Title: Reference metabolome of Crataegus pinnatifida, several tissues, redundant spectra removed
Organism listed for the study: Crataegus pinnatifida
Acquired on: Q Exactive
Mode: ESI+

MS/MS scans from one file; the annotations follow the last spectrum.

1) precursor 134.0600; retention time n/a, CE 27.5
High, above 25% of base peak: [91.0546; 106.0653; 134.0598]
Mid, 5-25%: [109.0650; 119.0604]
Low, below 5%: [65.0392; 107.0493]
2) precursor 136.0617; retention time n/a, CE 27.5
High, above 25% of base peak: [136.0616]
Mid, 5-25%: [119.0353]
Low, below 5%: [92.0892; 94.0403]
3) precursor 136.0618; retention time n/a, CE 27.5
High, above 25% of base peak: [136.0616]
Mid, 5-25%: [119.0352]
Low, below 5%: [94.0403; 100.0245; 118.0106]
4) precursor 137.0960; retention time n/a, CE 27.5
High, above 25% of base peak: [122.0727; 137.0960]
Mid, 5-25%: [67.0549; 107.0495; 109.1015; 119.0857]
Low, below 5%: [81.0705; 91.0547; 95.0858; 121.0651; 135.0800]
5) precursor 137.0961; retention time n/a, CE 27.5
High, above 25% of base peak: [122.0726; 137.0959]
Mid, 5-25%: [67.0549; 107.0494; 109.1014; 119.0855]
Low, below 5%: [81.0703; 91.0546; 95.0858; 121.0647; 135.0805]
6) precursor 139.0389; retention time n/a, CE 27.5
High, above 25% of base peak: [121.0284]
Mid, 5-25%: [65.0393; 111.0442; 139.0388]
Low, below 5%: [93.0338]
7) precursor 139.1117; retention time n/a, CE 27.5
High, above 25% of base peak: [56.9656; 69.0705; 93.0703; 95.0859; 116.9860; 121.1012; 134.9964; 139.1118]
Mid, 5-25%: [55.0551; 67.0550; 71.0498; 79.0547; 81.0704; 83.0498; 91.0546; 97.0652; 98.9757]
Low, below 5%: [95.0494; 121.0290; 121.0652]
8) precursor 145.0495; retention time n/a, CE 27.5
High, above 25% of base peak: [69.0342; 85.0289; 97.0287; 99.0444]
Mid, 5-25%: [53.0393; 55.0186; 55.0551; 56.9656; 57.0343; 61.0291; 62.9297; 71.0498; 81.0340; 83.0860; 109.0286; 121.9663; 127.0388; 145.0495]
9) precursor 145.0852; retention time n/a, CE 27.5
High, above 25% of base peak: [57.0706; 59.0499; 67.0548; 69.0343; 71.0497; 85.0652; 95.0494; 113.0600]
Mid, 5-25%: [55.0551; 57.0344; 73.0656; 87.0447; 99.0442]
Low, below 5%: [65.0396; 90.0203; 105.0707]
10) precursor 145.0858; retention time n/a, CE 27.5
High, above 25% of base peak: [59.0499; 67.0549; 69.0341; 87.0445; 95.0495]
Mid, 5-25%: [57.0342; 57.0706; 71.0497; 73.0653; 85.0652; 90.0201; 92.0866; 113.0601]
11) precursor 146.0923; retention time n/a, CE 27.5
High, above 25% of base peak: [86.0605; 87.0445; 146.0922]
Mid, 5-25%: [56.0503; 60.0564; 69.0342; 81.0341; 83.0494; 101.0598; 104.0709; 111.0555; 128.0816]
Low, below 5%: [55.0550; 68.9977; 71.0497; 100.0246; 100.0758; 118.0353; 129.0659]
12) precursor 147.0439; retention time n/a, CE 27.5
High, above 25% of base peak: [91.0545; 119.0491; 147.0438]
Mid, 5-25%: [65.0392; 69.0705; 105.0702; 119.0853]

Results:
1 (134.0600): The ion is C8H8NO+. Class: Benzene and substituted derivatives.
2 (136.0617): The ion is C5H6N5+. Confidence 1.00.
3 (136.0618): The ion is C5H6N5+.
4 (137.0960): The ion is C9H13O+. Confidence 1.00.
5 (137.0961): The ion is C9H13O+.
6 (139.0389): Likely formula C7H6O3 ([M+H]+, ion C7H7O3+). Confidence 0.92.
Structure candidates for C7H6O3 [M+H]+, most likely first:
O=c1ccc(O)ccc1O (in silico) 0.11
2,4-Dihydroxybenzaldehyde, O=Cc1ccc(O)cc1O 0.07
3,6-dihydroxycyclohepta-2,4,6-trien-1-one, O=c1cc(O)ccc(O)c1 0.06
4,6-dihydrofuro[3,2-c]pyran-2-one, O=C1C=C2COCC=C2O1 0.06
something else 0.70
7 (139.1117): The ion is C9H15O+. Confidence 1.00.
8 (145.0495): The ion is C6H9O4+. Confidence 1.00.
9 (145.0852): The ion is C7H13O3+. Confidence 0.99.
Structure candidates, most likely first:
beta-Cymarose pyranose, COC1CC(O)OC(C)C1O as [M+H-H2O]+ 0.09
4-methoxy-2-methyl-3,7-dioxabicyclo[4.1.0]heptane, COC1CC2OC2C(C)O1 as [M+H]+ 0.04
something else 0.87
10 (145.0858): The ion is C7H13O3+.
Structure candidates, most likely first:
beta-Cymarose pyranose, COC1CC(O)OC(C)C1O as [M+H-H2O]+ 0.09
4-methoxy-2-methyl-3,7-dioxabicyclo[4.1.0]heptane, COC1CC2OC2C(C)O1 as [M+H]+ 0.04
something else 0.87
11 (146.0923): 4-guanidinobutanoic acid, C5H11N3O2, [M+H]+, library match (level 2). SMILES N=C(N)NCCCC(=O)O. Compound class: Organic acids and derivatives / Carboxylic acids and derivatives.
12 (147.0439): The ion is C9H7O2+. Confidence 1.00.
